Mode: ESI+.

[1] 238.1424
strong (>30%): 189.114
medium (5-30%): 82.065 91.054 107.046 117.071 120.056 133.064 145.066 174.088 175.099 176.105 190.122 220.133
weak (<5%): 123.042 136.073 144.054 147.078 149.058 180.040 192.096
C13H20NO3+; most likely C13H19NO3 as [M+H]+. No structure assigned. Retention time: 0.5 min.
Fragment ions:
220.133 C13H18NO2+ loss of H2O
190.122 C12H16NO+ loss of CH4O2
176.105 C11H14NO+ loss of C2H6O2
149.058 C9H9O2+ loss of C4H11NO
136.073 C8H10NO+ loss of C5H10O2
133.064 C9H9O+ loss of C4H11NO2
117.071 C9H9+ loss of C4H11NO3
91.054 C7H7+ loss of C6H13NO3
82.065 C5H8N+ loss of C8H12O3

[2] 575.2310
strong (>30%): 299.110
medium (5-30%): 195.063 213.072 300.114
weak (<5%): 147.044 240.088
Composition C24H40NaO14+; not identified further. Retention time: 3.5 min.
Fragment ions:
213.072 C8H14NaO5+

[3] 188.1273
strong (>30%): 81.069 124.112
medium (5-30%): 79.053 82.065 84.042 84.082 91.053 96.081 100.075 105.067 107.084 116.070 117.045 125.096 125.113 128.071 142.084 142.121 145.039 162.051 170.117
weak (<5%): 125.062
C9H18NO3+; most likely C9H17NO3 as [M+H]+. No structure assigned. Retention time: 0.4 min.
Fragment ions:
170.117 C9H16NO2+ loss of H2O
142.121 C8H16NO+ loss of CH2O2
142.084 C7H12NO2+ loss of C2H6O
128.071 C6H10NO2+ loss of C3H8O
125.096 C8H13O+ loss of CH5NO2
124.112 C8H14N+ loss of CH2O2 + H2O
116.070 C5H10NO2+ loss of C4H8O
107.084 C8H11+ loss of CH7NO3
100.075 C5H10NO+ loss of C4H8O2
96.081 C6H10N+ loss of C3H8O3
91.053 C7H7+ loss of C2H11NO3
82.065 C5H8N+ loss of C4H10O3
81.069 C6H9+ loss of C3H9NO3
79.053 C6H7+ loss of C3H11NO3

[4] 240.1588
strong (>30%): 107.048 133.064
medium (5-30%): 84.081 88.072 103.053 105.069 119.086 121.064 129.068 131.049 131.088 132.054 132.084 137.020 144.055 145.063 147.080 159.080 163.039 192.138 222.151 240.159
C13H22NO3+; most likely C13H21NO3 as [M+H]+. No structure assigned. Retention time: 0.6 min.
Fragment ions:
240.159 C13H22NO3+ precursor
192.138 C12H18NO+ loss of CH4O2
159.080 C11H11O+ loss of C2H11NO2
147.080 C10H11O+ loss of C3H11NO2
145.063 C10H9O+ loss of C3H13NO2
131.049 C9H7O+ loss of C4H15NO2
129.068 C10H9+ loss of C3H13NO3
121.064 C8H9O+ loss of C5H13NO2
119.086 C9H11+ loss of C4H11NO3
107.048 C7H7O+ loss of C6H15NO2
105.069 C8H9+ loss of C5H13NO3
103.053 C8H7+ loss of C5H15NO3
84.081 C5H10N+ loss of C8H12O3

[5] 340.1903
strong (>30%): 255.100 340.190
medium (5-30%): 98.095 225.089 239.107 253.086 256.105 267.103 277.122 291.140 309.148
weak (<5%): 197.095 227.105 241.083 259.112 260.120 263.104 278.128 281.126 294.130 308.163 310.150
Composition C21H26NO3+; not identified further. Retention time: 4.1 min.
Fragment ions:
340.190 C21H26NO3+ precursor
309.148 C20H21O3+ loss of CH5N
308.163 C20H22NO2+ loss of CH4O
277.122 C19H17O2+ loss of C2H9NO
267.103 C17H15O3+ loss of C4H11N
263.104 C18H15O2+ loss of C3H11NO
259.112 C19H15O+ loss of C2H11NO2
255.100 C16H15O3+ loss of C5H11N
253.086 C16H13O3+ loss of C5H13N
241.083 C15H13O3+ loss of C6H13N
239.107 C16H15O2+ loss of C5H11NO
227.105 C15H15O2+ loss of C6H11NO
225.089 C15H13O2+ loss of C6H13NO
197.095 C14H13O+ loss of C7H13NO2
98.095 C6H12N+

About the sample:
Species: Ceratotherium simum simum
Acquired on: maXis
Study design: Untargeted LC-MS/MS metabolomics of rhinoceros fecal extracts from a zoo, collected across many animals and time points. The design includes blanks, pooled QC, spiked QC and standard mixes.
Preparation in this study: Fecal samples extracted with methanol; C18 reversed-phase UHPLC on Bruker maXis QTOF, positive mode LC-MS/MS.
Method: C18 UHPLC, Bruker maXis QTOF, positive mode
Material: feces
Extract: methanol
Dataset: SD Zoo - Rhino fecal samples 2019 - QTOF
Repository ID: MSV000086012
